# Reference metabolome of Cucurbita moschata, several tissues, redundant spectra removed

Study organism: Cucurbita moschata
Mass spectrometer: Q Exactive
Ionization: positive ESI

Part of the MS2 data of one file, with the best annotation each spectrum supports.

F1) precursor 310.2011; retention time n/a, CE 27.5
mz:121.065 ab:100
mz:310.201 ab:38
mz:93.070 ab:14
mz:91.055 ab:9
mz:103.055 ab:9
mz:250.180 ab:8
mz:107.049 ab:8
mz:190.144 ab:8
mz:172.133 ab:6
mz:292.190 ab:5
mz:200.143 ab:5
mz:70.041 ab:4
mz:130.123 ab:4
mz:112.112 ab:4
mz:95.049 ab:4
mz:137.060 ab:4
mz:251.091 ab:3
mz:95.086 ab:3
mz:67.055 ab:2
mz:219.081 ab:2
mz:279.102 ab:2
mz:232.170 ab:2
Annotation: Ion formula C17H28NO4+; adduct and structure open. Confidence 1.00.
Assigned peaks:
  91.055 C7H7+
  93.070 C7H9+
  103.055 C8H7+
  107.049 C7H7O+
  112.112 C7H14N+ (loss of C10H14O4)
  121.065 C8H9O+ (loss of C9H19NO3)
  130.123 C7H16NO+ (loss of C10H12O3)
  172.133 C9H18NO2+ (loss of C8H10O2)
  190.144 C9H20NO3+ (loss of C8H8O)
  200.143 C14H18N+ (loss of C3H10O4)
  250.180 C15H24NO2+ (loss of C2H4O2)
  310.201 precursor

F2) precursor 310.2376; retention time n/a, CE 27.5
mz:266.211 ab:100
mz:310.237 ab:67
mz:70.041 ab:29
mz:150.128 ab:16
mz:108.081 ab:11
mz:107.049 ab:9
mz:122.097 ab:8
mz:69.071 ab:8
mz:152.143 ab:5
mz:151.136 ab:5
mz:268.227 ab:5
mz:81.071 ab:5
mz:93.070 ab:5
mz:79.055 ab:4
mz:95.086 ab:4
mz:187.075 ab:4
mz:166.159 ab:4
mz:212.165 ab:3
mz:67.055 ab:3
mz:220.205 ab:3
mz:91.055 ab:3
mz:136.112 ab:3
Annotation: Ion formula C18H32NO3+; adduct and structure open. Confidence 0.93.
Assigned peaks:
  69.071 C5H9+
  79.055 C6H7+
  81.071 C6H9+
  93.070 C7H9+
  107.049 C7H7O+
  108.081 C7H10N+
  122.097 C8H12N+ (loss of C10H20O3)
  150.128 C10H16N+ (loss of C8H16O3)
  152.143 C10H18N+ (loss of C8H14O3)
  266.211 C16H28NO2+ (loss of C2H4O)
  268.227 C16H30NO2+ (loss of C2H2O)
  310.237 precursor

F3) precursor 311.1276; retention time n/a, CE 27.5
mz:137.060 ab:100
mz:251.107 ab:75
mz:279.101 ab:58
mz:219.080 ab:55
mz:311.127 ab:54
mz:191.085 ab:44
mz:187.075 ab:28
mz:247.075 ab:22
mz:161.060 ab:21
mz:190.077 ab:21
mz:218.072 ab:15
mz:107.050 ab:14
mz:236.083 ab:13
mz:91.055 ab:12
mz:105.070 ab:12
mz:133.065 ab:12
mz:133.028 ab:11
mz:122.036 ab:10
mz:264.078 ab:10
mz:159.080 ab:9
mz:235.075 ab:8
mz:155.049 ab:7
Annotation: Ion formula C19H19O4+; adduct and structure open. Confidence 1.00.
Assigned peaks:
  91.055 C7H7+
  105.070 C8H9+
  107.050 C7H7O+
  122.036 C7H6O2+•
  133.028 C8H5O2+ (loss of C11H14O2)
  133.065 C9H9O+ (loss of C10H10O3)
  137.060 C8H9O2+ (loss of C11H10O2)
  155.049 C11H7O+ (loss of C8H12O3)
  159.080 C11H11O+ (loss of C8H8O3)
  161.060 C10H9O2+ (loss of C9H10O2)
  187.075 C12H11O2+ (loss of C7H8O2)
  190.077 C15H10+•
  191.085 C15H11+ (loss of C4H8O4)
  218.072 C16H10O+•
  219.080 C16H11O+ (loss of C3H8O3)
  235.075 C16H11O2+ (loss of C3H8O2)
  236.083 C16H12O2+•
  247.075 C17H11O2+ (loss of C2H8O2)
  251.107 C17H15O2+ (loss of C2H4O2)
  279.101 C18H15O3+ (loss of CH4O)
  311.127 precursor

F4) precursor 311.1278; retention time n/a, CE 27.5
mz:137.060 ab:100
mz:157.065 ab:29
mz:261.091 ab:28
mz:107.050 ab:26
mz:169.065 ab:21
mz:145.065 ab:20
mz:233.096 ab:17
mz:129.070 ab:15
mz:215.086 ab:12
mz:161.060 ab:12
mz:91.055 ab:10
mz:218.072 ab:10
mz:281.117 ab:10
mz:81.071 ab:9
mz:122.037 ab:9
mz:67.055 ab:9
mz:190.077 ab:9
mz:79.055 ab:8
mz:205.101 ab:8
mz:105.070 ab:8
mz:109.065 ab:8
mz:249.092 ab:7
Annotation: Ion formula C19H19O4+; adduct and structure open. Confidence 1.00.
Assigned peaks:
  67.055 C5H7+
  79.055 C6H7+
  81.071 C6H9+
  91.055 C7H7+
  105.070 C8H9+
  107.050 C7H7O+
  109.065 C7H9O+
  129.070 C10H9+ (loss of C9H10O4)
  137.060 C8H9O2+ (loss of C11H10O2)
  145.065 C10H9O+ (loss of C9H10O3)
  157.065 C11H9O+ (loss of C8H10O3)
  161.060 C10H9O2+ (loss of C9H10O2)
  169.065 C12H9O+ (loss of C7H10O3)
  205.101 C16H13+ (loss of C3H6O4)
  215.086 C17H11+ (loss of C2H8O4)
  233.096 C17H13O+ (loss of C2H6O3)
  249.092 C17H13O2+ (loss of C2H6O2)
  261.091 C18H13O2+ (loss of CH6O2)
  281.117 C18H17O3+ (loss of CH2O)

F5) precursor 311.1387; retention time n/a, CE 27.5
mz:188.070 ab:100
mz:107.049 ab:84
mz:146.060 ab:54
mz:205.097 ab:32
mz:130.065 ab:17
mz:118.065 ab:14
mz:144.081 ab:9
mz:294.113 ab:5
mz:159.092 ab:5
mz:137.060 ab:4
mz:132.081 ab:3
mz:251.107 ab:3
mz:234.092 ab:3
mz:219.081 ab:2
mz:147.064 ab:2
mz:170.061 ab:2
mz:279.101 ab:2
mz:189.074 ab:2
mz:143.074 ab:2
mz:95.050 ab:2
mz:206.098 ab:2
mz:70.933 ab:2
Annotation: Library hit: O=C(O)C(Cc1c[nH]c2ccccc12)NCc1ccccc1O; C18H18N2O3; [M+H]+.
Assigned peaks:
  107.049 C7H7O+
  118.065 C8H8N+ (loss of C10H11NO3)
  130.065 C9H8N+ indolylmethyl (quinolinium)
  132.081 C9H10N+ (loss of C9H9NO3)
  144.081 C10H10N+ (loss of C8H9NO3)
  146.060 C9H8NO+ (loss of C9H11NO2)
  159.092 C10H11N2+ tryptophan immonium
  170.061 C11H8NO+ (loss of C7H11NO2)
  188.070 C11H10NO2+ (loss of C7H9NO)
  205.097 C11H13N2O2+ (loss of C7H6O)
  234.092 C16H12NO+ (loss of C2H7NO2)
  294.113 C18H16NO3+ (loss of NH3)

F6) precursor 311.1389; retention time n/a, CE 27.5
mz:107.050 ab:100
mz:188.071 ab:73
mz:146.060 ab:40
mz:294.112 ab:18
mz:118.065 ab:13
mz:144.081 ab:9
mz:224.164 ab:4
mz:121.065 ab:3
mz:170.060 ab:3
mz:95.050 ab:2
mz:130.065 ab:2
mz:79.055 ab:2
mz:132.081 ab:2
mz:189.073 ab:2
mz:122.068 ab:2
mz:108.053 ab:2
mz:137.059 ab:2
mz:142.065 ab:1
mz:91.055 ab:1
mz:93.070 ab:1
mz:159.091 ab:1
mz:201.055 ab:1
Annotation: [M+H]+ of C18H18N2O3; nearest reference O=C(O)C(Cc1c[nH]c2ccccc12)NCc1ccccc1O, or a close isomer.
Assigned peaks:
  107.050 C7H7O+
  118.065 C8H8N+ (loss of C10H11NO3)
  130.065 C9H8N+ (loss of C9H11NO3)
  132.081 C9H10N+ (loss of C9H9NO3)
  144.081 C10H10N+ (loss of C8H9NO3)
  146.060 C9H8NO+ (loss of C9H11NO2)
  159.091 C10H11N2+ (loss of C8H8O3)
  170.060 C11H8NO+ (loss of C7H11NO2)
  188.071 C11H10NO2+ (loss of C7H9NO)
  294.112 C18H16NO3+ (loss of NH3)

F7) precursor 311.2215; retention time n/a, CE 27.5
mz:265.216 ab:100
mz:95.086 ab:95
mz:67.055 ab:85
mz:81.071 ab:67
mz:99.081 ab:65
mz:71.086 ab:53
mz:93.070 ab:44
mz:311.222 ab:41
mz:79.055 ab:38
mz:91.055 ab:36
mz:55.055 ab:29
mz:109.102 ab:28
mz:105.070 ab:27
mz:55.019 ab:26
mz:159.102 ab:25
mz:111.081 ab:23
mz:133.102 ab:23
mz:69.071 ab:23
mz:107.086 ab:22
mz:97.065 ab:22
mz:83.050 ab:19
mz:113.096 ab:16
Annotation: Ion formula C18H31O4+; adduct and structure open. Confidence 1.00.
Assigned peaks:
  55.019 C3H3O+
  55.055 C4H7+
  67.055 C5H7+
  69.071 C5H9+
  71.086 C5H11+
  79.055 C6H7+
  81.071 C6H9+
  83.050 C5H7O+
  91.055 C7H7+
  93.070 C7H9+
  95.086 C7H11+
  97.065 C6H9O+
  99.081 C6H11O+
  105.070 C8H9+
  107.086 C8H11+
  109.102 C8H13+
  111.081 C7H11O+
  113.096 C7H13O+ (loss of C11H18O3)
  133.102 C10H13+ (loss of C8H18O4)
  159.102 C8H15O3+ (loss of C10H16O)
  265.216 C17H29O2+ (loss of CH2O2)
  311.222 precursor

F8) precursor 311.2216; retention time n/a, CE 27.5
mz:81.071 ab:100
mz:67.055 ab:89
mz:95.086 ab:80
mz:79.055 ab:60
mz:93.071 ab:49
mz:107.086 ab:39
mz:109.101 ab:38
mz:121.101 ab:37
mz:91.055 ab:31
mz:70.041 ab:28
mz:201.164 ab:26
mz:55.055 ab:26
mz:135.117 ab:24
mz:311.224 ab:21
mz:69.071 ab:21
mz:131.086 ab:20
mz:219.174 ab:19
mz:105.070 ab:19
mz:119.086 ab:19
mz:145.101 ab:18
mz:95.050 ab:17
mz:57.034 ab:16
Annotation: Ion formula C18H31O4+; adduct and structure open. Confidence 1.00.
Assigned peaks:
  55.055 C4H7+
  57.034 C3H5O+
  67.055 C5H7+
  69.071 C5H9+
  79.055 C6H7+
  81.071 C6H9+
  91.055 C7H7+
  93.071 C7H9+
  95.050 C6H7O+
  95.086 C7H11+
  105.070 C8H9+
  107.086 C8H11+
  109.101 C8H13+
  119.086 C9H11+ (loss of C9H20O4)
  121.101 C9H13+ (loss of C9H18O4)
  131.086 C10H11+ (loss of C8H20O4)
  135.117 C10H15+ (loss of C8H16O4)
  145.101 C11H13+ (loss of C7H18O4)
  201.164 C15H21+ (loss of C3H10O4)
  311.224 precursor

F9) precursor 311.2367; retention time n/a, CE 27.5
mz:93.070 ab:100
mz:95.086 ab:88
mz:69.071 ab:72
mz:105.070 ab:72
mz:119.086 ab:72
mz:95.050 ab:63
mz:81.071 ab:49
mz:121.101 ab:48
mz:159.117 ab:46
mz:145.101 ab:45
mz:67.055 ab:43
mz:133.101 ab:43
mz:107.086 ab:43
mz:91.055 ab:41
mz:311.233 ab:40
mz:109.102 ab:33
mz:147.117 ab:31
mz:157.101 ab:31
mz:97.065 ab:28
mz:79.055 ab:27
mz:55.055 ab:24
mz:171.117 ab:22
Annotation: Ion formula C22H31O+; adduct and structure open. Confidence 0.99.
Assigned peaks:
  55.055 C4H7+
  67.055 C5H7+
  69.071 C5H9+
  79.055 C6H7+
  81.071 C6H9+
  91.055 C7H7+
  93.070 C7H9+
  95.050 C6H7O+
  95.086 C7H11+
  97.065 C6H9O+
  105.070 C8H9+
  107.086 C8H11+
  109.102 C8H13+
  119.086 C9H11+ (loss of C13H20O)
  121.101 C9H13+ (loss of C13H18O)
  133.101 C10H13+ (loss of C12H18O)
  145.101 C11H13+ (loss of C11H18O)
  147.117 C11H15+ (loss of C11H16O)
  157.101 C12H13+ (loss of C10H18O)
  159.117 C12H15+ (loss of C10H16O)
  171.117 C13H15+ (loss of C9H16O)

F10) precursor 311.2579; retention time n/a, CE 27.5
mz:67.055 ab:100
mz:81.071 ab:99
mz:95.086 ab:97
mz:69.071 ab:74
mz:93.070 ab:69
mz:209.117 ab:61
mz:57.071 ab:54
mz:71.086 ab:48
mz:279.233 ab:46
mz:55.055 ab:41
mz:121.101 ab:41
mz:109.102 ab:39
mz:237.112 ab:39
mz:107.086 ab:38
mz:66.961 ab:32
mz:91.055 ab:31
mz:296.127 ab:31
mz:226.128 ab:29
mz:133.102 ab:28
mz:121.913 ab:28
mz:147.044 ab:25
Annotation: Ion formula C19H35O3+; adduct and structure open. Confidence 1.00.
Assigned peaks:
  55.055 C4H7+
  57.071 C4H9+
  67.055 C5H7+
  69.071 C5H9+
  71.086 C5H11+
  81.071 C6H9+
  91.055 C7H7+
  93.070 C7H9+
  95.086 C7H11+
  107.086 C8H11+
  109.102 C8H13+
  121.101 C9H13+ (loss of C10H22O3)
  133.102 C10H13+ (loss of C9H22O3)
  279.233 C18H31O2+ (loss of CH4O)

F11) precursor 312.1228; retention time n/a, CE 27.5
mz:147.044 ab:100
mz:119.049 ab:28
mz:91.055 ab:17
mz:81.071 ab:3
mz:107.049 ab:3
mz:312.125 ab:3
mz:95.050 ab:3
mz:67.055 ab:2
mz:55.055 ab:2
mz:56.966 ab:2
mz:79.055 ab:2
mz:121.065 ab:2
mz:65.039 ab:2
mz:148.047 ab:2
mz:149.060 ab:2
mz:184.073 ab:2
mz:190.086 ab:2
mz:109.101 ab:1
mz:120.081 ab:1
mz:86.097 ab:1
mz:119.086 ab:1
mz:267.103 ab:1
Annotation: Ion formula C18H18NO4+; adduct and structure open. Class: Carboxylic acids and derivatives. Confidence 1.00.
Assigned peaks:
  91.055 C7H7+
  119.049 C8H7O+ (loss of C10H11NO3)
  147.044 C9H7O2+ (loss of C9H11NO2)
  312.125 precursor

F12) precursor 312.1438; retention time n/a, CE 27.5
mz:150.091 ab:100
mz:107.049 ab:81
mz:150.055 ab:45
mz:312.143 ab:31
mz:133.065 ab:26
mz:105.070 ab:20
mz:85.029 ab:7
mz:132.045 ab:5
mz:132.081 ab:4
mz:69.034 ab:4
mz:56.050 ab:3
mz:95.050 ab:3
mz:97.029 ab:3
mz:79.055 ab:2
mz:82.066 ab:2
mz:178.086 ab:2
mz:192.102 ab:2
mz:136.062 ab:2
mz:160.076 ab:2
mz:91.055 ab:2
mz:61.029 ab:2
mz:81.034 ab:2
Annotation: Ion formula C15H22NO6+; adduct and structure open. Confidence 0.99.
Assigned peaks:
  85.029 C4H5O2+
  105.070 C8H9+
  107.049 C7H7O+
  132.045 C8H6NO+ (loss of C7H16O5)
  132.081 C9H10N+ (loss of C6H12O6)
  133.065 C9H9O+ (loss of C6H13NO5)
  150.055 C8H8NO2+ (loss of C7H14O4)
  150.091 C9H12NO+ (loss of C6H10O5)
  312.143 precursor

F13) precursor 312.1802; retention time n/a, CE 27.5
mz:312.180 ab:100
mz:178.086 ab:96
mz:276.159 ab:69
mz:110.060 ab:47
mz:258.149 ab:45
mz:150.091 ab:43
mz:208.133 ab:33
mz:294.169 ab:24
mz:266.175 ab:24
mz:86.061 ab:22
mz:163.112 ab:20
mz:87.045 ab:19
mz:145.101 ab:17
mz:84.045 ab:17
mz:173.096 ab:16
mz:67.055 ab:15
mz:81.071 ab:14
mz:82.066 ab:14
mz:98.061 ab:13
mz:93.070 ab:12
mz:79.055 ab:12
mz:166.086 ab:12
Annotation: Ion formula C16H26NO5+; adduct and structure open. Confidence 0.99.
Assigned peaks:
  67.055 C5H7+
  79.055 C6H7+
  81.071 C6H9+
  82.066 C5H8N+
  84.045 C4H6NO+
  86.061 C4H8NO+
  87.045 C4H7O2+
  93.070 C7H9+
  98.061 C5H8NO+
  110.060 C6H8NO+
  145.101 C11H13+ (loss of C5H13NO5)
  150.091 C9H12NO+ (loss of C7H14O4)
  163.112 C11H15O+ (loss of C5H11NO4)
  166.086 C9H12NO2+ (loss of C7H14O3)
  178.086 C10H12NO2+ (loss of C6H14O3)
  208.133 C12H18NO2+ (loss of C4H8O3)
  258.149 C16H20NO2+ (loss of 3 H2O)
  276.159 C16H22NO3+ (loss of 2 H2O)
  312.180 precursor

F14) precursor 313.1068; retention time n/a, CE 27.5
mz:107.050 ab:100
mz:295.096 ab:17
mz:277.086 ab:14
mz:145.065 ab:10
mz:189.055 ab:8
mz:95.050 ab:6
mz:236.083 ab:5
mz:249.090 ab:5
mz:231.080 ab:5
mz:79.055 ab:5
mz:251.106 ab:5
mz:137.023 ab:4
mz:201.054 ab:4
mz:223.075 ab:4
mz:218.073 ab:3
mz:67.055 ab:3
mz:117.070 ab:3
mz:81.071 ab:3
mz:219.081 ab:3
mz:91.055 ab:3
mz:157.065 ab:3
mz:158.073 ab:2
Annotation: Ion C18H17O5+, likely [M+H]+ of C18H16O5; structure open. Confidence 0.84.
Assigned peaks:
  79.055 C6H7+
  95.050 C6H7O+
  107.050 C7H7O+
  137.023 C7H5O3+ (loss of C11H12O2)
  145.065 C10H9O+ (loss of C8H8O4)
  189.055 C11H9O3+ (loss of C7H8O2)
  223.075 C15H11O2+ (loss of C3H6O3)
  231.080 C17H11O+ (loss of CH6O4)
  295.096 C18H15O4+ (loss of H2O)

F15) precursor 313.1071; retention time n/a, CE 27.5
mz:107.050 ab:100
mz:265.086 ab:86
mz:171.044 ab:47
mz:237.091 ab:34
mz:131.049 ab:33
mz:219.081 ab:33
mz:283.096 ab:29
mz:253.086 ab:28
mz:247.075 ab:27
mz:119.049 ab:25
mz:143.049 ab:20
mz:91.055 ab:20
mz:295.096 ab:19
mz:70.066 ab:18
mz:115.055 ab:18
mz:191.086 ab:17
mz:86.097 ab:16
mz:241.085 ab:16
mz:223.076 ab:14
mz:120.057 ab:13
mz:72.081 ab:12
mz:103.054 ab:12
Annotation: Formula only (level 4): C18H16O5, [M+H]+.
Assigned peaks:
  91.055 C7H7+
  103.054 C8H7+
  107.050 C7H7O+
  115.055 C9H7+ (loss of C9H10O5)
  119.049 C8H7O+ (loss of C10H10O4)
  120.057 C8H8O+•
  131.049 C9H7O+ (loss of C9H10O4)
  143.049 C10H7O+ (loss of C8H10O4)
  171.044 C11H7O2+ (loss of C7H10O3)
  191.086 C15H11+ (loss of C3H6O5)
  219.081 C16H11O+ (loss of C2H6O4)
  223.076 C15H11O2+ (loss of C3H6O3)
  237.091 C16H13O2+ (loss of C2H4O3)
  247.075 C17H11O2+ (loss of CH6O3)
  253.086 C16H13O3+ (loss of C2H4O2)
  265.086 C17H13O3+ (loss of CH4O2)
  283.096 C17H15O4+ (loss of CH2O)

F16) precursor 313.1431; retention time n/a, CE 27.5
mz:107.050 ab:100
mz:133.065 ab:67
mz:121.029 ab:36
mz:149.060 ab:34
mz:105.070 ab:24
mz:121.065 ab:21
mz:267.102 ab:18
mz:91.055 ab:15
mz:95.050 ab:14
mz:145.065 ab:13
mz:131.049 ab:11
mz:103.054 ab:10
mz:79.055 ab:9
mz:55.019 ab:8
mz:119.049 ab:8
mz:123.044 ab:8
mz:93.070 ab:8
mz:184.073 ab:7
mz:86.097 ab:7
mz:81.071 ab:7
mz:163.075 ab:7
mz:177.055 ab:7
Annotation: Ion formula C19H21O4+; adduct and structure open. Confidence 1.00.
Assigned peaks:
  55.019 C3H3O+
  79.055 C6H7+
  81.071 C6H9+
  91.055 C7H7+
  93.070 C7H9+
  95.050 C6H7O+
  103.054 C8H7+
  105.070 C8H9+
  107.050 C7H7O+
  119.049 C8H7O+ (loss of C11H14O3)
  121.029 C7H5O2+ (loss of C12H16O2)
  121.065 C8H9O+ (loss of C11H12O3)
  123.044 C7H7O2+ (loss of C12H14O2)
  131.049 C9H7O+ (loss of C10H14O3)
  133.065 C9H9O+ (loss of C10H12O3)
  145.065 C10H9O+ (loss of C9H12O3)
  149.060 C9H9O2+ (loss of C10H12O2)
  163.075 C10H11O2+ (loss of C9H10O2)
  177.055 C10H9O3+ (loss of C9H12O)
  267.102 C17H15O3+ (loss of C2H6O)

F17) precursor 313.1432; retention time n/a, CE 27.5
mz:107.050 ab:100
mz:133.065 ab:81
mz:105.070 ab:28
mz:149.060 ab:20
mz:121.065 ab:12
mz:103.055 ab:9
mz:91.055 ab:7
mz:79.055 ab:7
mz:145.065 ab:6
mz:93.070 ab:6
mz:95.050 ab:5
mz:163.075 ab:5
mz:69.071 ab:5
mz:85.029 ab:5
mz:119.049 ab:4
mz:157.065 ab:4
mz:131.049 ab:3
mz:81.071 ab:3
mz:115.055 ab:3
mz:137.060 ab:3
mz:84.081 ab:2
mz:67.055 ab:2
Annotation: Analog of Platyphyllonol (O=C(CCc1ccc(O)cc1)CC(O)CCc1ccc(O)cc1); mass difference -2.0157, -H2. (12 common, 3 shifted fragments) Ion C19H21O4+, neutral C19H20O4. The scaffold is a hypothesis.
Assigned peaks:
  79.055 C6H7+
  95.050 C6H7O+
  103.055 C8H7+
  105.070 C8H9+
  107.050 C7H7O+
  115.055 C9H7+ (loss of C10H14O4)
  119.049 C8H7O+ (loss of C11H14O3)
  121.065 C8H9O+ (loss of C11H12O3)
  131.049 C9H7O+ (loss of C10H14O3)
  133.065 C9H9O+ (loss of C10H12O3)
  145.065 C10H9O+ (loss of C9H12O3)
  149.060 C9H9O2+ (loss of C10H12O2)
  157.065 C11H9O+ (loss of C8H12O3)

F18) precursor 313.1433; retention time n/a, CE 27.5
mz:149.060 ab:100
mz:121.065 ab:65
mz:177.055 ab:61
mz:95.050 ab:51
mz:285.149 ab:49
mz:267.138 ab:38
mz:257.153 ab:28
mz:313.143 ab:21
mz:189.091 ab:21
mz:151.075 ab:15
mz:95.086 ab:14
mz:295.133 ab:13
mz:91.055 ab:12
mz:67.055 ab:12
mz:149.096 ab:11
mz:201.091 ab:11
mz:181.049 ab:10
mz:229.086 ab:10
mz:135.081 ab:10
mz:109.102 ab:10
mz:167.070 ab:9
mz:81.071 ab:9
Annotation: Ion formula C19H21O4+; adduct and structure open. Confidence 1.00.
Assigned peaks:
  67.055 C5H7+
  81.071 C6H9+
  91.055 C7H7+
  95.050 C6H7O+
  95.086 C7H11+
  109.102 C8H13+
  121.065 C8H9O+ (loss of C11H12O3)
  135.081 C9H11O+ (loss of C10H10O3)
  149.060 C9H9O2+ (loss of C10H12O2)
  149.096 C10H13O+ (loss of C9H8O3)
  151.075 C9H11O2+ (loss of C10H10O2)
  167.070 C9H11O3+ (loss of C10H10O)
  177.055 C10H9O3+ (loss of C9H12O)
  181.049 C9H9O4+ (loss of C10H12)
  189.091 C12H13O2+ (loss of C7H8O2)
  201.091 C13H13O2+ (loss of C6H8O2)
  229.086 C14H13O3+ (loss of C5H8O)
  257.153 C17H21O2+ (loss of C2O2)
  267.138 C18H19O2+ (loss of CH2O2)
  285.149 C18H21O3+ (loss of CO)
  295.133 C19H19O3+ (loss of H2O)
  313.143 precursor

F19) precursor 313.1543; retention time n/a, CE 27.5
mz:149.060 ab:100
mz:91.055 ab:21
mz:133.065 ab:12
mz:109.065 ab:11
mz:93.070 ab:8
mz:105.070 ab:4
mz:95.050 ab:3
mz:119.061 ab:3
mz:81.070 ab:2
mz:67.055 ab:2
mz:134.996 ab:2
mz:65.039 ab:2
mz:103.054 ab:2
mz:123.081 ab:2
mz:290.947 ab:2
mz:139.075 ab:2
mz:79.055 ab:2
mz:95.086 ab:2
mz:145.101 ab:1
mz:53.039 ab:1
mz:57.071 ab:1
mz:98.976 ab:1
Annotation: Ion C18H21N2O3+, likely [M+H]+ of C18H20N2O3; structure open. Confidence 0.99.
Assigned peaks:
  91.055 C7H7+
  93.070 C7H9+
  109.065 C7H9O+
  133.065 C9H9O+ (loss of C9H12N2O2)
  149.060 C9H9O2+ (loss of C9H12N2O)

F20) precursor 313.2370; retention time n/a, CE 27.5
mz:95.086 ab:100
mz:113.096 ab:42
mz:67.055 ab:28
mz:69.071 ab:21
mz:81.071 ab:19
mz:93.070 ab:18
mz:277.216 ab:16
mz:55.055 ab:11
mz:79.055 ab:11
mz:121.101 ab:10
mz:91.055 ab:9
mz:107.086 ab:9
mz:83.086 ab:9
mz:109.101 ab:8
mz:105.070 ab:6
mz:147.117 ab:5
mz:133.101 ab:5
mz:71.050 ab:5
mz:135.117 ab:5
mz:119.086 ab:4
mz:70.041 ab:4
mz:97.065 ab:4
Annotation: Ion formula C18H33O4+; adduct and structure open. Confidence 1.00.
Assigned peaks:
  55.055 C4H7+
  67.055 C5H7+
  69.071 C5H9+
  71.050 C4H7O+
  79.055 C6H7+
  81.071 C6H9+
  83.086 C6H11+
  91.055 C7H7+
  93.070 C7H9+
  95.086 C7H11+
  97.065 C6H9O+
  105.070 C8H9+
  107.086 C8H11+
  109.101 C8H13+
  113.096 C7H13O+
  119.086 C9H11+ (loss of C9H22O4)
  121.101 C9H13+ (loss of C9H20O4)
  133.101 C10H13+ (loss of C8H20O4)
  135.117 C10H15+ (loss of C8H18O4)
  147.117 C11H15+ (loss of C7H18O4)

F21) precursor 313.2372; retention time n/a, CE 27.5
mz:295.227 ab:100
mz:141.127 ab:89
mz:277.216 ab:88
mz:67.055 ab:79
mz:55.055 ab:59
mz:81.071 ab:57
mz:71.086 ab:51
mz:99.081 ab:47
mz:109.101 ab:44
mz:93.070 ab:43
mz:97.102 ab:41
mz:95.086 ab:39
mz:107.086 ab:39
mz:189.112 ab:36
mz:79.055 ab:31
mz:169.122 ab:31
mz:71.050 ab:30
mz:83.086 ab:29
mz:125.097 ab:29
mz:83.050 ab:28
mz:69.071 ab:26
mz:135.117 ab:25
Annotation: Level 3: related to FA 18:2;O, with +O (+15.9949 Da). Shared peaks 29, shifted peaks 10. Ion C18H33O4+, neutral C18H32O4. Probably an extra oxygen (hydroxylated or oxidized form); the site is not known. The link is tentative.
Assigned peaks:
  55.055 C4H7+
  67.055 C5H7+
  69.071 C5H9+
  71.050 C4H7O+
  71.086 C5H11+
  79.055 C6H7+
  81.071 C6H9+
  83.050 C5H7O+
  83.086 C6H11+
  93.070 C7H9+
  95.086 C7H11+
  97.102 C7H13+
  99.081 C6H11O+
  107.086 C8H11+
  109.101 C8H13+
  125.097 C8H13O+ (loss of C10H20O3)
  135.117 C10H15+ (loss of C8H18O4)
  169.122 C10H17O2+ (loss of C8H16O2)
  189.112 C9H17O4+ (loss of C9H16)
  277.216 C18H29O2+ (loss of 2 H2O)
  295.227 C18H31O3+ (loss of H2O)

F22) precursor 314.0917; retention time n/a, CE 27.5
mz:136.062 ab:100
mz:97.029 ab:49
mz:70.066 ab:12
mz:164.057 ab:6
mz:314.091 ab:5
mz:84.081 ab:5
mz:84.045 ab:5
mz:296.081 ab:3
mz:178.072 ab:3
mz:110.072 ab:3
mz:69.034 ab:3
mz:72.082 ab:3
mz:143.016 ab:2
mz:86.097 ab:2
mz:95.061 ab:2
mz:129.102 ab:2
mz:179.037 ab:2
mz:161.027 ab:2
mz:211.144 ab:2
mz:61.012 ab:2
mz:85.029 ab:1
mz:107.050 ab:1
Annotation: C11H15N5O4S, [M+H]+: 5'-Deoxy-5'-(methylsulfinyl)adenosine or an isomer (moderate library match). CS(=O)CC1OC(n2cnc3c(N)ncnc32)C(O)C1O. (5'-deoxyribonucleosides).
Assigned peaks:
  61.012 C2H5S+
  69.034 C4H5O+
  70.066 C4H8N+
  97.029 C5H5O2+
  136.062 C5H6N5+ (loss of C6H10O4S)
  143.016 C6H7O2S+ (loss of C5H9N5O2)
  164.057 C6H6N5O+ (loss of C5H10O3S)
  178.072 C7H8N5O+ (loss of C4H8O3S)
  314.091 precursor

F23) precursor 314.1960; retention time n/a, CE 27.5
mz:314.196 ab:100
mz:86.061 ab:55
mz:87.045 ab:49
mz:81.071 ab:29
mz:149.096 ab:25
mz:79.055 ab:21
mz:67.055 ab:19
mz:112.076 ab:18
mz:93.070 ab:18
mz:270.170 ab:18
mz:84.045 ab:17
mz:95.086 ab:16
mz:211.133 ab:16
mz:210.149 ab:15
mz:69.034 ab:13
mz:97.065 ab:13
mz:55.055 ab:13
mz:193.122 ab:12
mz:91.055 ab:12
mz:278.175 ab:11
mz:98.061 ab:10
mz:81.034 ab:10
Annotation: Ion formula C16H28NO5+; adduct and structure open. Confidence 0.98.
Assigned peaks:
  55.055 C4H7+
  67.055 C5H7+
  69.034 C4H5O+
  79.055 C6H7+
  81.034 C5H5O+
  81.071 C6H9+
  84.045 C4H6NO+
  86.061 C4H8NO+
  87.045 C4H7O2+
  91.055 C7H7+
  93.070 C7H9+
  95.086 C7H11+
  97.065 C6H9O+
  98.061 C5H8NO+
  112.076 C6H10NO+
  149.096 C10H13O+ (loss of C6H15NO4)
  193.122 C12H17O2+ (loss of C4H11NO3)
  210.149 C12H20NO2+ (loss of C4H8O3)
  211.133 C12H19O3+ (loss of C4H9NO2)
  270.170 C14H24NO4+ (loss of C2H4O)
  278.175 C16H24NO3+ (loss of 2 H2O)
  314.196 precursor

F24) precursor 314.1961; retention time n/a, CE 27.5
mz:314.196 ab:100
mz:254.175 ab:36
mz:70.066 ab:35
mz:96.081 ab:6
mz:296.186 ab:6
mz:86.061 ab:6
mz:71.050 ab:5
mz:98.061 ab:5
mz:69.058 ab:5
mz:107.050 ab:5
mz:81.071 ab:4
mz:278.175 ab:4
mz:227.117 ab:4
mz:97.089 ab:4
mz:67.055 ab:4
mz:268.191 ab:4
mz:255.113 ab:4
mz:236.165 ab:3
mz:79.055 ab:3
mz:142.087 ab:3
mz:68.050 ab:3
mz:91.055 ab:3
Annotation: Ion formula C16H28NO5+; adduct and structure open. Confidence 0.95.
Assigned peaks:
  67.055 C5H7+
  68.050 C4H6N+
  70.066 C4H8N+
  71.050 C4H7O+
  79.055 C6H7+
  81.071 C6H9+
  86.061 C4H8NO+
  91.055 C7H7+
  96.081 C6H10N+
  98.061 C5H8NO+
  107.050 C7H7O+
  142.087 C7H12NO2+ (loss of C9H16O3)
  236.165 C14H22NO2+ (loss of C2H6O3)
  254.175 C14H24NO3+ (loss of C2H4O2)
  268.191 C15H26NO3+ (loss of CH2O2)
  278.175 C16H24NO3+ (loss of 2 H2O)
  296.186 C16H26NO4+ (loss of H2O)
  314.196 precursor

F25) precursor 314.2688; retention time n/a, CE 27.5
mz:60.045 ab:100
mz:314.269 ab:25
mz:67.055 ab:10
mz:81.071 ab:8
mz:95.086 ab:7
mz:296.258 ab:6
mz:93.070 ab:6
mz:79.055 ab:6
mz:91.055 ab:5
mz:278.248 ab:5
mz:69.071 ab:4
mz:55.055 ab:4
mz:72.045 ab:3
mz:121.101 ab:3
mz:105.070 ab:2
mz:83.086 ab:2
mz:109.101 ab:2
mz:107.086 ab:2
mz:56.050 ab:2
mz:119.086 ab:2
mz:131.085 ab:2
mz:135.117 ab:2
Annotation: Ion formula C18H36NO3+; adduct and structure open. Confidence 1.00.
Assigned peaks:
  60.045 C2H6NO+
  67.055 C5H7+
  69.071 C5H9+
  79.055 C6H7+
  81.071 C6H9+
  91.055 C7H7+
  93.070 C7H9+
  95.086 C7H11+
  278.248 C18H32NO+ (loss of 2 H2O)
  296.258 C18H34NO2+ (loss of H2O)
  314.269 precursor
Candidates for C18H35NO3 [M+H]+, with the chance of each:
  12-[5-hydroxy-6-(hydroxymethyl)piperidin-2-yl]dodecan-2-one, CC(=O)CCCCCCCCCCC1CCC(O)C(CO)N1 (0.06)
  Prosopinine, CCC(=O)CCCCCCCCCC1CCC(O)C(CO)N1 (0.05)
  12-[5-hydroxy-6-(hydroxymethyl)piperidin-2-yl]dodecan-6-one, CCCCCC(=O)CCCCCCC1CCC(O)C(CO)N1 (0.04)
  other (0.85)
